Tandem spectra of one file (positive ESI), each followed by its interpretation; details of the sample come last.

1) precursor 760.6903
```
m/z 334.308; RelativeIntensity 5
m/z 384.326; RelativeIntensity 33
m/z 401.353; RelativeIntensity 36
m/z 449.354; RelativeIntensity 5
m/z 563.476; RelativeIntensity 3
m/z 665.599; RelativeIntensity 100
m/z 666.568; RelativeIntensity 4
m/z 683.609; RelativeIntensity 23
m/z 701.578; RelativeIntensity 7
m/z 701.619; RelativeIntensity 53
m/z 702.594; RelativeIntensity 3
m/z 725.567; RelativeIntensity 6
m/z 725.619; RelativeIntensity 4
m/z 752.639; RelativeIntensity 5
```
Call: No confident match or formula. Elutes at 9.9 min.

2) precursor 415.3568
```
m/z 81.072; RelativeIntensity 20
m/z 105.069; RelativeIntensity 19; id C8H9+
m/z 109.105; RelativeIntensity 23
m/z 119.085; RelativeIntensity 18; id C9H11+
m/z 123.079; RelativeIntensity 19; id C8H11O+
m/z 145.101; RelativeIntensity 20; id C11H13+
m/z 161.132; RelativeIntensity 18; id C12H17+
m/z 175.110; RelativeIntensity 20
m/z 257.189; RelativeIntensity 24; id C18H25O+
m/z 272.157; RelativeIntensity 16
m/z 339.300; RelativeIntensity 21
m/z 379.345; RelativeIntensity 30
m/z 397.349; RelativeIntensity 100; id C28H45O+ loss of H2O
m/z 415.360; RelativeIntensity 67; id precursor
```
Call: Ion formula C28H47O2+; adduct and structure open. Confidence 0.96. Elutes at 9.9 min.

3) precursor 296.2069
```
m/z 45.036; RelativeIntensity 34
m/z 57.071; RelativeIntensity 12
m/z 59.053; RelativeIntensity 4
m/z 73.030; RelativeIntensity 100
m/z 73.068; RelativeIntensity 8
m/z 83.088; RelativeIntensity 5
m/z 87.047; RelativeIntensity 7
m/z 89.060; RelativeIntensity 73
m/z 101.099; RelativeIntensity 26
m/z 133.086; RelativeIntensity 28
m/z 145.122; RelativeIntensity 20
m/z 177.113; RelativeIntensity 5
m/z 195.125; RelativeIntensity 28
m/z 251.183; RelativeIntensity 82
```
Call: No annotation. Elutes at 9.9 min.

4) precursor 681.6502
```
m/z 100.113; RelativeIntensity 5; id C6H14N+
m/z 364.358; RelativeIntensity 14; id C24H46NO+
m/z 381.384; RelativeIntensity 36; id C24H49N2O+
m/z 645.629; RelativeIntensity 100; id C42H81N2O2+ loss of 2 H2O
m/z 663.640; RelativeIntensity 25; id C42H83N2O3+ loss of H2O
m/z 681.651; RelativeIntensity 45; id precursor
```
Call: Ion C42H85N2O4+, likely [M+H]+ of C42H84N2O4; structure open. Likely class: Fatty Acyls. Confidence 0.98. Elutes at 10.0 min.
Structure candidates for C42H84N2O4 [M+H]+, most likely first: CCCCCCC(O)CCCCCCCCCCC(=O)NCCCCCCNC(=O)CCCCCCCCCCC(O)CCCCCC: 0.46; CCCCCCCCC(O)CCCCCCCCC(=O)NCCCCCCNC(=O)CCCCCCCCC(O)CCCCCCCC: 0.05; not listed: 0.49

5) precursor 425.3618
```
m/z 43.058; RelativeIntensity 15
m/z 71.087; RelativeIntensity 100; id C5H11+
m/z 81.072; RelativeIntensity 43
m/z 85.101; RelativeIntensity 67; id C6H13+
m/z 105.070; RelativeIntensity 9
m/z 109.065; RelativeIntensity 86; id C7H9O+
m/z 113.001; RelativeIntensity 12
m/z 127.074; RelativeIntensity 10
m/z 127.081; RelativeIntensity 10
m/z 127.149; RelativeIntensity 34; id C9H19+
m/z 133.065; RelativeIntensity 13
m/z 155.072; RelativeIntensity 85; id C8H11O3+
m/z 155.089; RelativeIntensity 11
m/z 281.207; RelativeIntensity 17
```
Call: Formula C26H48O4, ion [M+H]+. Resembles DINCH (CC(C)CCCCCCOC(=O)C1CCCCC1C(=O)OCCCCCCC(C)C) but not peak for peak; possibly an isomer. Elutes at 10.0 min.

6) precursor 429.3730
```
m/z 81.070; RelativeIntensity 6; id C6H9+
m/z 95.086; RelativeIntensity 7; id C7H11+
m/z 135.080; RelativeIntensity 6; id C9H11O+
m/z 149.095; RelativeIntensity 11; id C10H13O+
m/z 159.117; RelativeIntensity 6; id C12H15+
m/z 163.114; RelativeIntensity 12
m/z 165.091; RelativeIntensity 58; id C10H13O2+
m/z 175.112; RelativeIntensity 9; id C12H15O+
m/z 177.091; RelativeIntensity 8; id C11H13O2+
m/z 191.106; RelativeIntensity 8; id C12H15O2+
m/z 205.123; RelativeIntensity 12; id C13H17O2+
m/z 219.141; RelativeIntensity 6
m/z 411.368; RelativeIntensity 23
m/z 429.373; RelativeIntensity 100; id precursor
```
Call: Ion formula C29H49O2+; adduct and structure open. Confidence 0.96. Elutes at 10.1 min.
Structure candidates for C29H48O2 [M+H]+, most likely first: CCC(CCC(C)C1CCC2C3C(=O)C=C4CC(O)CCC4(C)C3CCC12C)C(C)C: 0.26; Cc1c(C)c2c(c(C)c1O)CCC(C)(CCCC(C)C=CCC(C)CCCC(C)C)O2: 0.14; Stigmastane-3,6-dione, CCC(CCC(C)C1CCC2C3CC(=O)C4CC(=O)CCC4(C)C3CCC12C)C(C)C: 0.11; not listed: 0.49

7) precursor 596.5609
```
m/z 109.104; RelativeIntensity 12
m/z 145.104; RelativeIntensity 12
m/z 149.130; RelativeIntensity 19
m/z 159.120; RelativeIntensity 11
m/z 187.150; RelativeIntensity 16; id C14H19+
m/z 261.224; RelativeIntensity 16
m/z 279.238; RelativeIntensity 16
m/z 408.363; RelativeIntensity 35
m/z 543.469; RelativeIntensity 18
m/z 560.506; RelativeIntensity 23
m/z 560.542; RelativeIntensity 55; id C37H70NO2+ loss of 2 H2O
m/z 561.471; RelativeIntensity 28
m/z 578.474; RelativeIntensity 12
m/z 578.532; RelativeIntensity 100
```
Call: Ion formula C37H74NO4+; adduct and structure open. Confidence 0.91. Elutes at 10.1 min.

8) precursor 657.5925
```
m/z 105.071; RelativeIntensity 12; id C8H9+
m/z 117.071; RelativeIntensity 3
m/z 131.087; RelativeIntensity 3
m/z 355.302; RelativeIntensity 6; id C25H39O+
m/z 358.311; RelativeIntensity 71; id C24H40NO+
m/z 367.302; RelativeIntensity 3
m/z 375.339; RelativeIntensity 27; id C24H43N2O+
m/z 384.327; RelativeIntensity 49; id C26H42NO+
m/z 401.354; RelativeIntensity 30; id C26H45N2O+
m/z 639.582; RelativeIntensity 100; id C42H75N2O2+ loss of H2O
m/z 657.591; RelativeIntensity 18; id precursor
```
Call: Best ion formula, uncertain: C42H77N2O3+. Likely class: Fatty Acyls. Confidence 0.85. Elutes at 10.1 min.

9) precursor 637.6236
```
m/z 100.113; RelativeIntensity 7; id C6H14N+
m/z 338.343; RelativeIntensity 4
m/z 355.368; RelativeIntensity 22; id C22H47N2O+
m/z 364.357; RelativeIntensity 6; id C24H46NO+
m/z 381.385; RelativeIntensity 24; id C24H49N2O+
m/z 619.612; RelativeIntensity 100; id C40H79N2O2+ loss of H2O
m/z 637.624; RelativeIntensity 34; id precursor
```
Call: Ion formula C40H81N2O3+; adduct and structure open. Likely class: Fatty Acyls. Confidence 1.00. Elutes at 10.1 min.

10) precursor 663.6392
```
m/z 100.113; RelativeIntensity 8; id C6H14N+
m/z 355.367; RelativeIntensity 7; id C22H47N2O+
m/z 364.357; RelativeIntensity 12; id C24H46NO+
m/z 381.385; RelativeIntensity 44; id C24H49N2O+
m/z 619.607; RelativeIntensity 6; id C41H79O3+ loss of CH4N2
m/z 619.643; RelativeIntensity 4
m/z 645.625; RelativeIntensity 100; id C42H81N2O2+ loss of H2O
m/z 663.644; RelativeIntensity 33; id precursor
```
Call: Best ion formula, uncertain: C42H83N2O3+. Likely class: Fatty Acyls. Confidence 0.76. Elutes at 10.1 min.

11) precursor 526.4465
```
m/z 80.050; RelativeIntensity 12
m/z 95.088; RelativeIntensity 11
m/z 123.122; RelativeIntensity 11
m/z 255.199; RelativeIntensity 40; id C18H25N+•
m/z 283.228; RelativeIntensity 75; id C17H31O3+
m/z 311.258; RelativeIntensity 54; id C19H35O3+
m/z 360.314; RelativeIntensity 14
m/z 491.406; RelativeIntensity 71
m/z 491.422; RelativeIntensity 10
m/z 491.441; RelativeIntensity 8
m/z 491.472; RelativeIntensity 8
m/z 508.433; RelativeIntensity 26; id C31H58NO4+ loss of H2O
m/z 508.466; RelativeIntensity 23
m/z 526.443; RelativeIntensity 100; id precursor
```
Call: Ion formula C31H60NO5+; adduct and structure open. Likely class: Glycerolipids. Confidence 1.00. Elutes at 10.2 min.

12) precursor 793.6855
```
m/z 121.065; RelativeIntensity 13; id C8H9O+
m/z 263.267; RelativeIntensity 3
m/z 275.272; RelativeIntensity 3
m/z 397.345; RelativeIntensity 100; id C28H45O+
```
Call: Ion formula C56H89O2+; adduct and structure open. Confidence 0.96. Elutes at 10.2 min.

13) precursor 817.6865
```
m/z 83.087; RelativeIntensity 10; id C6H11+
m/z 97.101; RelativeIntensity 4; id C7H13+
m/z 191.175; RelativeIntensity 7
m/z 409.346; RelativeIntensity 100; id C29H45O+
m/z 449.410; RelativeIntensity 6
m/z 817.699; RelativeIntensity 33
```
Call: Ion formula C58H89O2+; adduct and structure open. Likely class: Steroids and steroid derivatives. Confidence 0.93. Elutes at 10.2 min.

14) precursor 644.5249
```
m/z 145.103; RelativeIntensity 11
m/z 165.091; RelativeIntensity 100; id C10H13O2+
m/z 181.122; RelativeIntensity 19; id C11H17O2+
m/z 205.123; RelativeIntensity 10; id C13H17O2+
m/z 217.119; RelativeIntensity 12
m/z 427.352; RelativeIntensity 23
m/z 429.378; RelativeIntensity 25
m/z 572.514; RelativeIntensity 7
m/z 591.488; RelativeIntensity 11; id C36H65NO5+•
m/z 591.517; RelativeIntensity 12
m/z 609.457; RelativeIntensity 21
m/z 609.469; RelativeIntensity 20
m/z 609.491; RelativeIntensity 97; id C40H65O4+ loss of H2O + NH3
m/z 644.526; RelativeIntensity 23; id precursor
```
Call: Ion formula C40H70NO5+; adduct and structure open. Likely class: Prenol lipids. Confidence 0.95. Elutes at 10.3 min.

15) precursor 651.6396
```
m/z 100.112; RelativeIntensity 8; id C6H14N+
m/z 352.351; RelativeIntensity 6
m/z 352.373; RelativeIntensity 3
m/z 364.359; RelativeIntensity 8; id C24H46NO+
m/z 369.384; RelativeIntensity 18; id C23H49N2O+
m/z 381.386; RelativeIntensity 25; id C24H49N2O+
m/z 423.362; RelativeIntensity 8
m/z 615.620; RelativeIntensity 5; id C41H79N2O+ loss of 2 H2O
m/z 616.501; RelativeIntensity 20
m/z 617.499; RelativeIntensity 3
m/z 617.525; RelativeIntensity 3
m/z 633.500; RelativeIntensity 5
m/z 633.626; RelativeIntensity 100; id C41H81N2O2+ loss of H2O
m/z 651.634; RelativeIntensity 36; id precursor
```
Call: Ion C41H83N2O3+, likely [M+H]+ of C41H82N2O3; structure open. Likely class: Fatty Acyls. Confidence 0.93. Elutes at 10.3 min.

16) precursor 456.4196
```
m/z 95.085; RelativeIntensity 17; id C7H11+
m/z 109.099; RelativeIntensity 11
m/z 121.064; RelativeIntensity 100; id C8H9O+
m/z 123.117; RelativeIntensity 8; id C9H15+
m/z 135.080; RelativeIntensity 6; id C9H11O+
m/z 161.096; RelativeIntensity 7; id C11H13O+
m/z 175.113; RelativeIntensity 9; id C12H15O+
m/z 277.290; RelativeIntensity 14; id C20H37+
m/z 289.288; RelativeIntensity 6; id C21H37+
m/z 313.252; RelativeIntensity 6; id C22H33O+
m/z 411.337; RelativeIntensity 6
m/z 411.362; RelativeIntensity 71; id C29H47O+ loss of C2H7N
m/z 411.391; RelativeIntensity 7
m/z 421.406; RelativeIntensity 9
```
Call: Ion formula C31H54NO+; adduct and structure open. Confidence 0.97. Elutes at 10.4 min.

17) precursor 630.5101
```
m/z 67.056; RelativeIntensity 5
m/z 81.070; RelativeIntensity 6; id C6H9+
m/z 95.086; RelativeIntensity 7; id C7H11+
m/z 121.100; RelativeIntensity 8
m/z 133.102; RelativeIntensity 7; id C10H13+
m/z 175.150; RelativeIntensity 5
m/z 259.204; RelativeIntensity 9; id C18H27O+
m/z 261.220; RelativeIntensity 10; id C18H29O+
m/z 333.232; RelativeIntensity 8
m/z 335.259; RelativeIntensity 100; id C21H35O3+
m/z 337.277; RelativeIntensity 21; id C24H35N+•
m/z 595.477; RelativeIntensity 46; id C39H63O4+ loss of H2O + NH3
m/z 612.525; RelativeIntensity 8
m/z 613.483; RelativeIntensity 44; id C39H65O5+ loss of NH3
```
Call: Ion formula C39H68NO5+; adduct and structure open. Likely class: Glycerolipids. Confidence 1.00. Elutes at 10.4 min.

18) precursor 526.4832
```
m/z 121.103; RelativeIntensity 4
m/z 233.229; RelativeIntensity 3
m/z 238.253; RelativeIntensity 26; id C16H32N+
m/z 250.252; RelativeIntensity 100; id C17H32N+
m/z 258.242; RelativeIntensity 7; id C15H32NO2+
m/z 268.260; RelativeIntensity 12
m/z 478.467; RelativeIntensity 10
m/z 490.454; RelativeIntensity 33
m/z 508.473; RelativeIntensity 47; id C32H62NO3+ loss of H2O
m/z 526.483; RelativeIntensity 4; id precursor
```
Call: Ion formula C32H64NO4+; adduct and structure open. Confidence 1.00. Elutes at 10.4 min.

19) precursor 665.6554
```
m/z 100.113; RelativeIntensity 9; id C6H14N+
m/z 364.358; RelativeIntensity 9; id C24H46NO+
m/z 366.373; RelativeIntensity 9; id C24H48NO+
m/z 381.384; RelativeIntensity 29; id C24H49N2O+
m/z 383.400; RelativeIntensity 30; id C24H51N2O+
m/z 647.642; RelativeIntensity 100; id C42H83N2O2+ loss of H2O
m/z 648.636; RelativeIntensity 10
m/z 648.660; RelativeIntensity 15
m/z 665.653; RelativeIntensity 37; id precursor
```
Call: Ion formula C42H85N2O3+; adduct and structure open. Likely class: Fatty Acyls. Confidence 1.00. Elutes at 10.5 min.

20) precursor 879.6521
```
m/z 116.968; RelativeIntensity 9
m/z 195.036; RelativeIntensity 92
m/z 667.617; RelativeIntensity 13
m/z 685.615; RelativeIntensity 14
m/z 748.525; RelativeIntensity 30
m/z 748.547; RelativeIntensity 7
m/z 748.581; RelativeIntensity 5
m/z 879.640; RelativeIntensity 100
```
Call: Not annotated. Elutes at 10.5 min.

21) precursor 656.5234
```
m/z 123.117; RelativeIntensity 6; id C9H15+
m/z 175.147; RelativeIntensity 8; id C13H19+
m/z 203.183; RelativeIntensity 7
m/z 267.209; RelativeIntensity 8; id C20H27+
m/z 285.225; RelativeIntensity 9
m/z 287.237; RelativeIntensity 8; id C20H31O+
m/z 335.257; RelativeIntensity 33; id C21H35O3+
m/z 337.272; RelativeIntensity 100; id C21H37O3+
m/z 359.259; RelativeIntensity 9; id C23H35O3+
m/z 361.278; RelativeIntensity 14
m/z 620.574; RelativeIntensity 16
m/z 621.493; RelativeIntensity 19; id C41H65O4+ loss of H2O + NH3
m/z 638.580; RelativeIntensity 9
m/z 639.514; RelativeIntensity 17
```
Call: [M+NH4]+ of DG 38:7, C41H66O5 (rule-based lipid annotation). Elutes at 10.5 min.

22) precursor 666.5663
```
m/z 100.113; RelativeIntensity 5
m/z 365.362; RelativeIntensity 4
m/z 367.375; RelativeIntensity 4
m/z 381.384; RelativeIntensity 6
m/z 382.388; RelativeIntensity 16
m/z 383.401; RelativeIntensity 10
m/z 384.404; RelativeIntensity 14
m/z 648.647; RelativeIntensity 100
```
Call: No annotation. Elutes at 10.5 min.

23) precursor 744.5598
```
m/z 311.259; RelativeIntensity 22; id C19H35O3+
m/z 339.292; RelativeIntensity 3
m/z 384.326; RelativeIntensity 13; id C26H42NO+
m/z 386.342; RelativeIntensity 32; id C26H44NO+
m/z 401.354; RelativeIntensity 14
m/z 403.366; RelativeIntensity 16
m/z 547.470; RelativeIntensity 21; id C35H63O4+
m/z 565.482; RelativeIntensity 4; id C35H65O5+
m/z 667.612; RelativeIntensity 100
m/z 685.621; RelativeIntensity 43
m/z 744.554; RelativeIntensity 8
```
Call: Formula only (level 4): ion C41H78NO10+; adduct uncertain. Elutes at 10.5 min.

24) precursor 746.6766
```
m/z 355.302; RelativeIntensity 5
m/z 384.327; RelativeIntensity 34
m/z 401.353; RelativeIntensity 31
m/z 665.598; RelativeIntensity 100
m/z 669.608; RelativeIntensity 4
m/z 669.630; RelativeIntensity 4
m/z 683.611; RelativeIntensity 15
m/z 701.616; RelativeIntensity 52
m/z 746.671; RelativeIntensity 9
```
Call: No annotation. Elutes at 10.6 min.

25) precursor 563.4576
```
m/z 94.067; RelativeIntensity 6; id C6H8N+
m/z 178.158; RelativeIntensity 3
m/z 255.148; RelativeIntensity 4
m/z 276.234; RelativeIntensity 78; id C18H30NO+
m/z 297.195; RelativeIntensity 4
m/z 318.280; RelativeIntensity 65; id C21H36NO+
m/z 339.248; RelativeIntensity 6
m/z 342.316; RelativeIntensity 5; id C24H40N+
m/z 360.328; RelativeIntensity 100; id C24H42NO+
m/z 381.291; RelativeIntensity 17; id C25H37N2O+
m/z 546.265; RelativeIntensity 5
m/z 563.458; RelativeIntensity 92; id precursor
```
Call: Ion C37H59N2O2+, likely [M+H]+ of C37H58N2O2; structure open. Likely class: Benzene and substituted derivatives. Confidence 0.97. Elutes at 10.6 min.
Structure candidates for C37H58N2O2 [M+H]+, most likely first: CCCCCCCCCCCC(=O)N(C(=O)Nc1c(C(C)C)cccc1C(C)C)c1c(C(C)C)cccc1C(C)C (in silico): 0.15; not listed: 0.85

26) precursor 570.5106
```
m/z 262.254; RelativeIntensity 20; id C18H32N+
m/z 263.236; RelativeIntensity 4; id C18H31O+
m/z 272.266; RelativeIntensity 5
m/z 280.263; RelativeIntensity 20; id C18H34NO+
m/z 298.275; RelativeIntensity 9; id C18H36NO2+
m/z 516.478; RelativeIntensity 6; id C34H62NO2+ loss of 3 H2O
m/z 534.486; RelativeIntensity 18; id C34H64NO3+ loss of 2 H2O
m/z 552.497; RelativeIntensity 100; id C34H66NO4+ loss of H2O
m/z 570.508; RelativeIntensity 68; id precursor
```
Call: Ion C34H68NO5+, likely [M+H]+ of C34H67NO5; structure open. Likely class: Sphingolipids. Confidence 0.98. Elutes at 10.6 min.

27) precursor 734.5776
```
m/z 264.268; RelativeIntensity 5; id C18H34N+
m/z 282.280; RelativeIntensity 17; id C18H36NO+
m/z 300.289; RelativeIntensity 5; id C18H38NO2+
m/z 536.500; RelativeIntensity 9
m/z 554.513; RelativeIntensity 64; id C34H68NO4+
m/z 572.523; RelativeIntensity 100; id C34H70NO5+
m/z 734.585; RelativeIntensity 15; id precursor
```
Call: Ion C40H80NO10+, likely [M+H]+ of C40H79NO10; structure open. Likely class: Sphingolipids. Confidence 0.99. Elutes at 10.7 min.

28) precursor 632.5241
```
m/z 81.071; RelativeIntensity 7; id C6H9+
m/z 95.087; RelativeIntensity 8; id C7H11+
m/z 107.087; RelativeIntensity 6
m/z 121.103; RelativeIntensity 7
m/z 259.202; RelativeIntensity 6
m/z 261.224; RelativeIntensity 15
m/z 311.255; RelativeIntensity 7
m/z 335.261; RelativeIntensity 46
m/z 337.273; RelativeIntensity 100; id C21H37O3+
m/z 339.293; RelativeIntensity 8
m/z 597.482; RelativeIntensity 59
m/z 597.535; RelativeIntensity 5
m/z 615.500; RelativeIntensity 64; id C39H67O5+ loss of NH3
m/z 632.516; RelativeIntensity 21
```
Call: Ion formula C39H70NO5+; adduct and structure open. Likely class: Glycerolipids. Confidence 1.00. Elutes at 10.7 min.

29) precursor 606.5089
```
m/z 81.071; RelativeIntensity 5; id C6H9+
m/z 93.071; RelativeIntensity 5; id C7H9+
m/z 95.087; RelativeIntensity 4
m/z 121.102; RelativeIntensity 4; id C9H13+
m/z 135.117; RelativeIntensity 4
m/z 243.213; RelativeIntensity 10
m/z 261.219; RelativeIntensity 12
m/z 309.243; RelativeIntensity 4; id C19H33O3+
m/z 311.259; RelativeIntensity 100; id C19H35O3+
m/z 335.256; RelativeIntensity 32; id C21H35O3+
m/z 337.281; RelativeIntensity 4
m/z 571.471; RelativeIntensity 27; id C37H63O4+ loss of H2O + NH3
m/z 588.539; RelativeIntensity 4
m/z 589.488; RelativeIntensity 13
```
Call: DG 16:1_18:3, C37H64O5, [M+NH4]+; diacylglycerol by its class-specific fragments. Elutes at 10.7 min.

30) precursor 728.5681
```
m/z 259.242; RelativeIntensity 12; id C19H31+
m/z 272.259; RelativeIntensity 10; id C16H34NO2+
m/z 276.268; RelativeIntensity 53; id C19H34N+
m/z 294.279; RelativeIntensity 5; id C19H36NO+
m/z 368.317; RelativeIntensity 11; id C22H42NO3+
m/z 518.494; RelativeIntensity 4
m/z 530.493; RelativeIntensity 51; id C35H64NO2+
m/z 532.510; RelativeIntensity 10; id C35H66NO2+
m/z 548.503; RelativeIntensity 57; id C35H66NO3+
m/z 710.554; RelativeIntensity 100; id C41H76NO8+ loss of H2O
```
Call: Ion C41H78NO9+, likely [M+H]+ of C41H77NO9; structure open. Likely class: Sphingolipids. Confidence 0.95. Elutes at 10.7 min.

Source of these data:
Mass spectrometer: TripleTOF 5600
Run type: pooled QC
Method: positive mode, TripleTOF 5600
Title: Nitrogen deposition soil samples
